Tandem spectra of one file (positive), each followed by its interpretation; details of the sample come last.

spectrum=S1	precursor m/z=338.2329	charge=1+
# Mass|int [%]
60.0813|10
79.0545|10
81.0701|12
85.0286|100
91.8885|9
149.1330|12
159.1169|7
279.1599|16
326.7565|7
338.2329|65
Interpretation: Fragments are those of a acylcarnitine. Mass fits CAR 12:3, C19H31NO4, as [M+H]+. tR 222 s.
Peaks: 338.2329: C19H32NO4+ precursor; 279.1599: C16H23O4+; 159.1169: C12H15+; 149.1330: C11H17+; 85.0286: C4H5O2+; 81.0701: C6H9+; 79.0545: C6H7+; 60.0813: C3H10N+

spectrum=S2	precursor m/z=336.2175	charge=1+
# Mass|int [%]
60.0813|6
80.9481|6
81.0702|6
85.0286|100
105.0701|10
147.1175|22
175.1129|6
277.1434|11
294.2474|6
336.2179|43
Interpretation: Composition C19H30NO4+; not identified further. Likely class: Fatty Acyls. tR 211 s.
Peaks: 336.2179: C19H30NO4+ precursor; 277.1434: C16H21O4+; 175.1129: C12H15O+; 147.1175: C11H15+; 105.0701: C8H9+; 85.0286: C4H5O2+; 81.0702: C6H9+; 60.0813: C3H10N+

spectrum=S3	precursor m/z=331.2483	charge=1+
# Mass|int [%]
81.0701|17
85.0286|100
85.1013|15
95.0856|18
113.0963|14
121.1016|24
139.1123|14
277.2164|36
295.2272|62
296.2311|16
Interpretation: Ion C18H35O5+, likely [M+H]+ of C18H34O5; structure open. tR 245 s.
Peaks: 295.2272: C18H31O3+; 277.2164: C18H29O2+; 139.1123: C9H15O+; 121.1016: C9H13+; 113.0963: C7H13O+; 95.0856: C7H11+; 85.1013: C6H13+; 85.0286: C4H5O2+; 81.0701: C6H9+

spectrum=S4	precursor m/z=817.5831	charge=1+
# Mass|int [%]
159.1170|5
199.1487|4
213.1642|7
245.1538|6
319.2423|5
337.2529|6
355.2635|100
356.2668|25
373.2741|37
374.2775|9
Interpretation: Composition C48H81O10+; not identified further. Likely class: Steroids and steroid derivatives. tR 256 s.
Peaks: 373.2741: C24H37O3+; 355.2635: C24H35O2+; 337.2529: C24H33O+; 319.2423: C24H31+; 245.1538: C16H21O2+; 213.1642: C16H21+; 199.1487: C15H19+; 159.1170: C12H15+
Ranked candidates for C24H40O5 [2M+H]+: 0.30 cholic acid, CC(CCC(=O)O)C1CCC2C3C(O)CC4CC(O)CCC4(C)C3CC(O)C12C; 0.70 not listed

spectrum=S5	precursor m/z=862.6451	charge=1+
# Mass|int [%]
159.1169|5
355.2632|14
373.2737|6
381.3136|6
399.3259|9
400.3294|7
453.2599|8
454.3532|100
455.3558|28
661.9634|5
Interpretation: Unknown. tR 257 s.

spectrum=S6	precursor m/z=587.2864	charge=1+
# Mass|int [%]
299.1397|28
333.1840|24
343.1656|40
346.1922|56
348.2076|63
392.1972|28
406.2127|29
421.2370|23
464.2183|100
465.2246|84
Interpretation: Ion C33H39N4O6+, likely [M+H]+ of C33H38N4O6; structure open. Likely class: Tetrapyrroles and derivatives. tR 225 s.
Peaks: 464.2183: C26H30N3O5+; 406.2127: C24H28N3O3+; 392.1972: C23H26N3O3+; 348.2076: C22H26N3O+; 346.1922: C22H24N3O+; 343.1656: C19H23N2O4+; 333.1840: C21H23N3O+•; 299.1397: C17H19N2O3+
Ranked candidates for C33H38N4O6 [M+H]+: 0.22 C=CC1=C(C)C(Cc2[nH]c(C=c3[nH]c(=CC4=NC(=O)C(C)C4=CC)c(C)c3CCC(=O)O)c(CCC(=O)O)c2C)NC1=O; 0.78 not listed

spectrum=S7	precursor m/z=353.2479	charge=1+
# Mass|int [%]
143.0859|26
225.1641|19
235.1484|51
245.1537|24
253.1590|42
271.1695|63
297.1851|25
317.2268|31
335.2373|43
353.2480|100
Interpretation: Composition C24H33O2+; not identified further. Likely class: Steroids and steroid derivatives. tR 240 s.
Peaks: 353.2480: C24H33O2+ precursor; 335.2373: C24H31O+; 317.2268: C24H29+; 297.1851: C20H25O2+; 271.1695: C18H23O2+; 253.1590: C18H21O+; 245.1537: C16H21O2+; 235.1484: C18H19+; 225.1641: C17H21+; 143.0859: C11H11+

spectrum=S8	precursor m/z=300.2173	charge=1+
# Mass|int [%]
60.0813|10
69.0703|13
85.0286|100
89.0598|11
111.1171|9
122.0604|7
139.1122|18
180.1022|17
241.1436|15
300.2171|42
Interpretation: [M+H]+ of CAR 9:1, C16H29NO4 (rule-based lipid annotation). Double-bond position and branching are not determined. tR 199 s.
Peaks: 300.2171: C16H30NO4+ precursor; 241.1436: C13H21O4+; 139.1122: C9H15O+; 122.0604: C7H8NO+; 111.1171: C8H15+; 85.0286: C4H5O2+; 69.0703: C5H9+; 60.0813: C3H10N+

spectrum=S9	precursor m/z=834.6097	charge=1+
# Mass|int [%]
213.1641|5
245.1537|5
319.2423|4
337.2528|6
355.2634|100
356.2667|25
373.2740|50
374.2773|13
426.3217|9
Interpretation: Composition C48H84NO10+; not identified further. tR 256 s.
Peaks: 426.3217: C24H44NO5+; 373.2740: C24H37O3+; 355.2634: C24H35O2+; 337.2528: C24H33O+; 319.2423: C24H31+; 245.1537: C16H21O2+; 213.1641: C16H21+

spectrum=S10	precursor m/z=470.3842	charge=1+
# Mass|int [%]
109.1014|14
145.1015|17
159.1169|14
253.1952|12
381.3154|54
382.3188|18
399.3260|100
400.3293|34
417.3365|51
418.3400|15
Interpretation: Ion C27H52NO5+, likely [M+NH4]+ of C27H48O5; structure open. Likely class: Steroids and steroid derivatives. tR 260 s.
Peaks: 417.3365: C27H45O3+; 399.3260: C27H43O2+; 381.3154: C27H41O+; 253.1952: C19H25+; 159.1169: C12H15+; 145.1015: C11H13+; 109.1014: C8H13+
Ranked candidates for C27H48O5 [M+NH4]+: 0.14 5beta-Bufol, CC(CCCC(C)(O)CO)C1CCC2C3C(O)CC4CC(O)CCC4(C)C3CC(O)C12C; 0.08 5b-Cholestane-3a,7a,12a,24,25-pentol, CC(CCC(O)C(C)(C)O)C1CCC2C3C(O)CC4CC(O)CCC4(C)C3CC(O)C12C; 0.05 5b-Cholestane-3a,7a,12a,23R,25-pentol, CC(CC(O)CC(C)(C)O)C1CCC2C3C(O)CC4CC(O)CCC4(C)C3CC(O)C12C; 0.04 5beta-cholestane-3alpha,7alpha,12alpha,24,26-pentol, CC(CO)C(O)CCC(C)C1CCC2C3C(O)CC4CC(O)CCC4(C)C3CC(O)C12C; 0.69 not listed

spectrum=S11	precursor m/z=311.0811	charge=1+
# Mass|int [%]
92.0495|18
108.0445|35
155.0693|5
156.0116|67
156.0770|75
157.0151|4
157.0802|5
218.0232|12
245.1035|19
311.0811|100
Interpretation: Sulfadimethoxine, C12H14N4O4S, [M+H]+, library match (level 2). SMILES COc1cc(NS(=O)(=O)c2ccc(N)cc2)nc(OC)n1 Could also be Sulfadoxine (COc1ncnc(NS(=O)(=O)c2ccc(N)cc2)c1OC). Class: Benzenoids > Benzene and substituted derivatives. tR 202 s.
Peaks: 311.0811: C12H15N4O4S+ precursor; 245.1035: C12H13N4O2+; 218.0232: C6H8N3O4S+; 156.0770: C6H10N3O2+; 156.0116: C6H6NO2S+; 108.0445: C6H6NO+; 92.0495: C6H6N+

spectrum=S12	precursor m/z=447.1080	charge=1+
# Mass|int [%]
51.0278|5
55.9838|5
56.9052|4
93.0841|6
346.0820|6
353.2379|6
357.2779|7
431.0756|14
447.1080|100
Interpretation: Unassigned. tR 212 s.

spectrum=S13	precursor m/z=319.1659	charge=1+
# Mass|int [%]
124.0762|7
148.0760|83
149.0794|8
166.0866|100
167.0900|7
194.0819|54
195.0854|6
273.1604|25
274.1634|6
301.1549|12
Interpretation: Ion C17H23N2O4+, likely [M+H]+ of C17H22N2O4; structure open. tR 197 s.
Peaks: 301.1549: C17H21N2O3+; 273.1604: C16H21N2O2+; 194.0819: C10H12NO3+; 166.0866: C9H12NO2+; 148.0760: C9H10NO+; 124.0762: C7H10NO+

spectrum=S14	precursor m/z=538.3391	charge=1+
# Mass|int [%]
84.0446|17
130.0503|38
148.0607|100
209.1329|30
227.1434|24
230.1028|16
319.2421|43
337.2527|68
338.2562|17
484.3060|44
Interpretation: [M+H]+ of C29H47NO8. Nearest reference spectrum Glu-CA, CC(CCC(=O)NC(CCC(=O)O)C(=O)O)C1CCC2C3C(O)CC4CC(O)CCC4(C)C3CC(O)C12C; the fit is partial, so an isomer is as likely. tR 232 s.
Peaks: 484.3060: C29H42NO5+; 230.1028: C10H16NO5+; 227.1434: C16H19O+; 209.1329: C16H17+; 148.0607: C5H10NO4+; 130.0503: C5H8NO3+; 84.0446: C4H6NO+

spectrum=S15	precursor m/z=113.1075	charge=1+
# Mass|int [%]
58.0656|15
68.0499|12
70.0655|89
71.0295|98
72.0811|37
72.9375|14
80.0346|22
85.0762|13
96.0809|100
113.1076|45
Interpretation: Composition C6H13N2+; not identified further. tR 247 s.
Peaks: 113.1076: C6H13N2+ precursor; 96.0809: C6H10N+; 85.0762: C4H9N2+; 72.0811: C4H10N+; 70.0655: C4H8N+; 68.0499: C4H6N+; 58.0656: C3H8N+

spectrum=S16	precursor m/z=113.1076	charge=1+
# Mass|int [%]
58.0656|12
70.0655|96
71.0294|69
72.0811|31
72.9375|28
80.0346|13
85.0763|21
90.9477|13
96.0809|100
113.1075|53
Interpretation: Composition C6H13N2+; not identified further. tR 216 s.
Peaks: 113.1075: C6H13N2+ precursor; 96.0809: C6H10N+; 85.0763: C4H9N2+; 72.0811: C4H10N+; 70.0655: C4H8N+; 58.0656: C3H8N+

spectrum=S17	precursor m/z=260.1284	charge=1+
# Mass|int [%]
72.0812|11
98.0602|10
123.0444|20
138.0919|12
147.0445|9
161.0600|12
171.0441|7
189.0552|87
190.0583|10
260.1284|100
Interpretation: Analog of Piperyline (O=C(C=CC=Cc1ccc2c(c1)OCO2)N1CCCC1); mass difference -12.0000, -C. Likely C15H17NO3, observed as [M+H]+. The link is tentative. tR 198 s.
Peaks: 260.1284: C15H18NO3+ precursor; 189.0552: C11H9O3+; 171.0441: C11H7O2+; 161.0600: C10H9O2+; 147.0445: C9H7O2+; 123.0444: C7H7O2+; 98.0602: C5H8NO+

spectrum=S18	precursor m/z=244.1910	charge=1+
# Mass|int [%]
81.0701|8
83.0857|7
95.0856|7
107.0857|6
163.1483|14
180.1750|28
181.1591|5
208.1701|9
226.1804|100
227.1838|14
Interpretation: Ion C13H26NO3+, likely [M+H]+ of C13H25NO3; structure open. Likely class: Fatty Acyls. tR 227 s.
Peaks: 226.1804: C13H24NO2+; 208.1701: C13H22NO+; 181.1591: C12H21O+; 180.1750: C12H22N+; 163.1483: C12H19+; 107.0857: C8H11+; 95.0856: C7H11+; 83.0857: C6H11+; 81.0701: C6H9+
Ranked candidates for C13H25NO3 [M+H]+: 0.21 13-amino-13-oxotridecanoic acid, NC(=O)CCCCCCCCCCCC(=O)O (in silico); 0.79 not listed

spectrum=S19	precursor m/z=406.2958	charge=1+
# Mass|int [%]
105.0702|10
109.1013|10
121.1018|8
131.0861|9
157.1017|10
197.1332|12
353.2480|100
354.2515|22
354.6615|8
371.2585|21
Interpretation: Composition C24H40NO4+; not identified further. Likely class: Steroids and steroid derivatives. tR 251 s.
Peaks: 371.2585: C24H35O3+; 353.2480: C24H33O2+; 197.1332: C15H17+; 157.1017: C12H13+; 131.0861: C10H11+; 121.1018: C9H13+; 109.1013: C8H13+; 105.0702: C8H9+

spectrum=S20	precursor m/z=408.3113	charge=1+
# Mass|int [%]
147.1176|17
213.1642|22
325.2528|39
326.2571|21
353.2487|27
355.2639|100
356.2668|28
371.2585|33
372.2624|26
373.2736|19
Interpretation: Composition C24H42NO4+; not identified further. Likely class: Steroids and steroid derivatives. tR 226 s.
Peaks: 373.2736: C24H37O3+; 355.2639: C24H35O2+; 325.2528: C23H33O+; 213.1642: C16H21+; 147.1176: C11H15+
Ranked candidates for C24H38O4 [M+NH4]+: 0.27 Apocholic acid, CC(CCC(=O)O)C1CCC2=C3CCC4CC(O)CCC4(C)C3CC(O)C21C; 0.16 7alpha-hydroxy-3-oxo-5beta-cholan-24-oate, CC(CCC(=O)O)C1CCC2C3C(O)CC4CC(=O)CCC4(C)C3CCC12C; 0.57 not listed

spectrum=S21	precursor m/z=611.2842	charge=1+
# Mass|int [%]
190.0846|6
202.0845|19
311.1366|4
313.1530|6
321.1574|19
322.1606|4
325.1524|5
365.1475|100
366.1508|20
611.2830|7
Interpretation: Ion C33H40N4NaO6+, likely [M+Na]+ of C33H40N4O6; structure open. Likely class: Tetrapyrroles and derivatives. tR 204 s.
Peaks: 611.2830: C33H40N4NaO6+ precursor; 365.1475: C19H22N2NaO4+; 325.1524: C17H22N2NaO3+; 313.1530: C16H22N2NaO3+; 202.0845: C10H13NNaO2+; 190.0846: C9H13NNaO2+
Ranked candidates for C33H40N4O6 [M+Na]+: 0.46 C=CC1=C(C)C(Cc2[nH]c(Cc3[nH]c(CC4NC(=O)C(C)=C4C=C)c(C)c3CCC(=O)O)c(CCC(=O)O)c2C)NC1=O; 0.04 C=CC1=C(C)C(Cc2[nH]c(Cc3[nH]c(CC4NC(=O)C(C=C)=C4C)c(C)c3CCC(=O)O)c(CCC(=O)O)c2C)NC1=O (in silico); 0.50 not listed

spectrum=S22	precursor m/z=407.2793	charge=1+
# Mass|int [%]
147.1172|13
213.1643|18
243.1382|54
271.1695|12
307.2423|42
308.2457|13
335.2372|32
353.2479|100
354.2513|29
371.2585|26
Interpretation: Level 2: 3-alpha-7-beta-12-keto | C24H38O5 | [M+H]+ | C12CCC(C(C)CCC(=O)O)C1(C)C(=O)CC1C2C(O)CC2CC(O)CCC21C. (Steroids and steroid derivatives). tR 241 s.
Peaks: 371.2585: C24H35O3+; 353.2479: C24H33O2+; 335.2372: C24H31O+; 307.2423: C23H31+; 213.1643: C16H21+; 147.1172: C11H15+

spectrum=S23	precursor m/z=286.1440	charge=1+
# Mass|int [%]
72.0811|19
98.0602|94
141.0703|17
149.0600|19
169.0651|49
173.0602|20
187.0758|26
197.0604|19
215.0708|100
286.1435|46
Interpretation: Ion C17H20NO3+, likely [M+H]+ of C17H19NO3; structure open. tR 220 s.
Peaks: 286.1435: C17H20NO3+ precursor; 215.0708: C13H11O3+; 197.0604: C13H9O2+; 187.0758: C12H11O2+; 173.0602: C11H9O2+; 169.0651: C12H9O+; 149.0600: C9H9O2+; 141.0703: C11H9+; 98.0602: C5H8NO+; 72.0811: C4H10N+
Ranked candidates for C17H19NO3 [M+H]+: 0.17 O=C(C=CC=CC=Cc1ccc(O)c(O)c1)N1CCCC1 (in silico); 0.83 not listed

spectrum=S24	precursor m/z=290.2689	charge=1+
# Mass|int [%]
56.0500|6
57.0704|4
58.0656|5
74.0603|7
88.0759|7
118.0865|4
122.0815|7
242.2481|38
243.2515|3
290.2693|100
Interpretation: Composition C16H36NO3+; not identified further. Likely class: Organonitrogen compounds. tR 255 s.
Peaks: 290.2693: C16H36NO3+ precursor; 242.2481: C15H32NO+; 122.0815: C4H12NO3+; 118.0865: C5H12NO2+; 88.0759: C4H10NO+; 74.0603: C3H8NO+; 58.0656: C3H8N+; 57.0704: C4H9+; 56.0500: C3H6N+

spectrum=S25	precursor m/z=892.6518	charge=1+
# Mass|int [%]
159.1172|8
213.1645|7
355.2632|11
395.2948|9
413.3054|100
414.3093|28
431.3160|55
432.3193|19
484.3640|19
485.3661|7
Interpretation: No confident match or formula. tR 259 s.

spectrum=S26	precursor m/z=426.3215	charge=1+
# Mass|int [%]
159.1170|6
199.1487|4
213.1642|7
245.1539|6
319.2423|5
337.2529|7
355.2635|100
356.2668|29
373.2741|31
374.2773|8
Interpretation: Putatively cholic acid (C24H40O5, [M+NH4]+): CC(CCC(=O)O)C1CCC2C3C(O)CC4CC(O)CCC4(C)C3CC(O)C12C Isomers are not excluded. Belongs to Steroids and steroid derivatives. tR 255 s.
Peaks: 373.2741: C24H37O3+; 355.2635: C24H35O2+; 337.2529: C24H33O+; 213.1642: C16H21+; 199.1487: C15H19+; 159.1170: C12H15+

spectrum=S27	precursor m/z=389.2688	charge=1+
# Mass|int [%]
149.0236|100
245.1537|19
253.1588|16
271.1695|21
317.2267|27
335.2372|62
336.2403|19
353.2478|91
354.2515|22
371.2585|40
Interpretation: Composition C24H37O4+; not identified further. Likely class: Steroids and steroid derivatives. tR 240 s.
Peaks: 371.2585: C24H35O3+; 353.2478: C24H33O2+; 335.2372: C24H31O+; 317.2267: C24H29+; 271.1695: C18H23O2+; 245.1537: C16H21O2+; 149.0236: C8H5O3+

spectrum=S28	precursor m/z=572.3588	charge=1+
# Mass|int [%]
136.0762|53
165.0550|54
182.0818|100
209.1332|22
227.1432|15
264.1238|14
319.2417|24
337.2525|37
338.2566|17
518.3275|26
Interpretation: Formula C33H49NO7, ion [M+H]+. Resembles Tyr-CA (CC(CCC(=O)NC(Cc1ccc(O)cc1)C(=O)O)C1CCC2C3C(O)CC4CC(O)CCC4(C)C3CC(O)C12C) but not peak for peak; possibly an isomer. Ambiguous: Tyr-aMCA (CC(CCC(=O)NC(Cc1ccc(O)cc1)C(=O)O)C1CCC2C3C(O)C(O)C4CC(O)CCC4(C)C3CCC12C) fits too. tR 246 s.
Peaks: 518.3275: C33H44NO4+; 337.2525: C24H33O+; 319.2417: C24H31+; 264.1238: C14H18NO4+; 227.1432: C16H19O+; 209.1332: C16H17+; 182.0818: C9H12NO3+; 165.0550: C9H9O3+; 136.0762: C8H10NO+

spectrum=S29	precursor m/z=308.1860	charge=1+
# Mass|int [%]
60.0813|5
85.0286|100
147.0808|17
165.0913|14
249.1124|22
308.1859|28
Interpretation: Composition C17H26NO4+; not identified further. tR 198 s.
Peaks: 308.1859: C17H26NO4+ precursor; 249.1124: C14H17O4+; 165.0913: C10H13O2+; 147.0808: C10H11O+; 85.0286: C4H5O2+; 60.0813: C3H10N+

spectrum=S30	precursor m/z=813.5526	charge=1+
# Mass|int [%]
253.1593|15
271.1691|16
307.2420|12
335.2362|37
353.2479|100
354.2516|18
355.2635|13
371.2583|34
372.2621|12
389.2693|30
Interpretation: Composition C48H77O10+; not identified further. Likely class: Steroids and steroid derivatives. tR 242 s.
Peaks: 389.2693: C24H37O4+; 371.2583: C24H35O3+; 355.2635: C24H35O2+; 353.2479: C24H33O2+; 307.2420: C23H31+; 271.1691: C18H23O2+; 253.1593: C18H21O+
Ranked candidates for C24H38O5 [2M+H]+: 0.30 3-alpha-7-beta-12-keto, CC(CCC(=O)O)C1CCC2C3C(O)CC4CC(O)CCC4(C)C3CC(=O)C12C; 0.70 not listed

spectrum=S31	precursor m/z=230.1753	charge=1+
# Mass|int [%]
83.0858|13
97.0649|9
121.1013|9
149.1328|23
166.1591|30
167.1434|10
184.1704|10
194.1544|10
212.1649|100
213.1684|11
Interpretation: Ion C12H24NO3+, likely [M+H]+ of C12H23NO3; structure open. Likely class: Fatty Acyls. tR 211 s.
Peaks: 212.1649: C12H22NO2+; 194.1544: C12H20NO+; 184.1704: C11H22NO+; 167.1434: C11H19O+; 166.1591: C11H20N+; 149.1328: C11H17+; 121.1013: C9H13+; 97.0649: C6H9O+; 83.0858: C6H11+
Ranked candidates for C12H23NO3 [M+H]+: 0.21 12-amino-12-oxododecanoic acid, NC(=O)CCCCCCCCCCC(=O)O (in silico); 0.79 not listed

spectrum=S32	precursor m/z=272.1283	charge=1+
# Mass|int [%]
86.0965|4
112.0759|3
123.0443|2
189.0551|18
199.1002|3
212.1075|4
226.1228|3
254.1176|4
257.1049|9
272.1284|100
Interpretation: Composition C16H18NO3+; not identified further. tR 222 s.
Peaks: 272.1284: C16H18NO3+ precursor; 257.1049: C15H15NO3+•; 254.1176: C16H16NO2+; 226.1228: C15H16NO+; 212.1075: C14H14NO+; 199.1002: C13H13NO+•; 189.0551: C11H9O3+; 123.0443: C7H7O2+; 112.0759: C6H10NO+; 86.0965: C5H12N+

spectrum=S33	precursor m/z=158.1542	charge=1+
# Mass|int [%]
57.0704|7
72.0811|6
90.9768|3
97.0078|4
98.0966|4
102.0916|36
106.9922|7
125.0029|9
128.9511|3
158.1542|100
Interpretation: Composition C9H20NO+; not identified further. tR 244 s.
Peaks: 158.1542: C9H20NO+ precursor; 102.0916: C5H12NO+; 98.0966: C6H12N+; 72.0811: C4H10N+; 57.0704: C4H9+

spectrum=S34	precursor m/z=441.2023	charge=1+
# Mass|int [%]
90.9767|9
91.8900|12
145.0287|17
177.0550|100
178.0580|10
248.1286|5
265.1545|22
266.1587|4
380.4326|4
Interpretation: Diferuloyl putrescine, COc1cc(C=CC(=O)NCCCCNC(=O)C=Cc2ccc(O)c(OC)c2)ccc1O; C24H28N2O6, [M+H]+. No standard was run. Likely class: Cinnamic acids and derivatives. tR 200 s.
Peaks: 265.1545: C14H21N2O3+; 248.1286: C14H18NO3+; 177.0550: C10H9O3+ feruloyl acylium; 145.0287: C9H5O2+
Ranked candidates for C24H28N2O6 [M+H]+: 0.92 Diferuloyl putrescine, COc1cc(C=CC(=O)NCCCCNC(=O)C=Cc2ccc(O)c(OC)c2)ccc1O; 0.08 not listed

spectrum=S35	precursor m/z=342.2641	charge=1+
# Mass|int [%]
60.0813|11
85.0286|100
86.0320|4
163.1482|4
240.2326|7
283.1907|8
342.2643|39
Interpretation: Lipid: CAR 12:1 (C19H35NO4, [M+H]+). Double-bond position and branching are not determined. tR 253 s.
Peaks: 342.2643: C19H36NO4+ precursor; 283.1907: C16H27O4+; 240.2326: C15H30NO+; 163.1482: C12H19+; 85.0286: C4H5O2+; 60.0813: C3H10N+

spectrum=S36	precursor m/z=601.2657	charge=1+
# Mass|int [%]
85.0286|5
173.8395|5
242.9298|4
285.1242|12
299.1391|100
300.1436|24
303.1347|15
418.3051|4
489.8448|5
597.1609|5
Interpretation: Ion C33H37N4O7+, likely [M+H]+ of C33H36N4O7; structure open. Likely class: Tetrapyrroles and derivatives. tR 253 s.
Peaks: 303.1347: C16H19N2O4+; 299.1391: C17H19N2O3+; 285.1242: C16H17N2O3+; 85.0286: C4H5O2+

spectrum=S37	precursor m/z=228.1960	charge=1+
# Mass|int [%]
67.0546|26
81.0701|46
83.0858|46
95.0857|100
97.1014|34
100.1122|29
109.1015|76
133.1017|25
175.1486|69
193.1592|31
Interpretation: Composition C13H26NO2+; not identified further. Likely class: Fatty Acyls. tR 253 s.
Peaks: 193.1592: C13H21O+; 175.1486: C13H19+; 133.1017: C10H13+; 109.1015: C8H13+; 100.1122: C6H14N+; 97.1014: C7H13+; 95.0857: C7H11+; 83.0858: C6H11+; 81.0701: C6H9+; 67.0546: C5H7+

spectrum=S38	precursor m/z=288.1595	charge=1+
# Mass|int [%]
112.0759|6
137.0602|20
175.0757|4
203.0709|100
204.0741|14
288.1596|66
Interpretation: Composition C17H22NO3+; not identified further. Likely class: Phenols. tR 241 s.
Peaks: 288.1596: C17H22NO3+ precursor; 203.0709: C12H11O3+; 175.0757: C11H11O2+; 137.0602: C8H9O2+; 112.0759: C6H10NO+

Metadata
Source: Homo sapiens
Acquired on: Q Exactive
Preparation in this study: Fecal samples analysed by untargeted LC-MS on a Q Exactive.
Material: feces
Clinical group: inflammatory bowel disease
Dataset: IBD Stool Samples Metabolomics
Tags: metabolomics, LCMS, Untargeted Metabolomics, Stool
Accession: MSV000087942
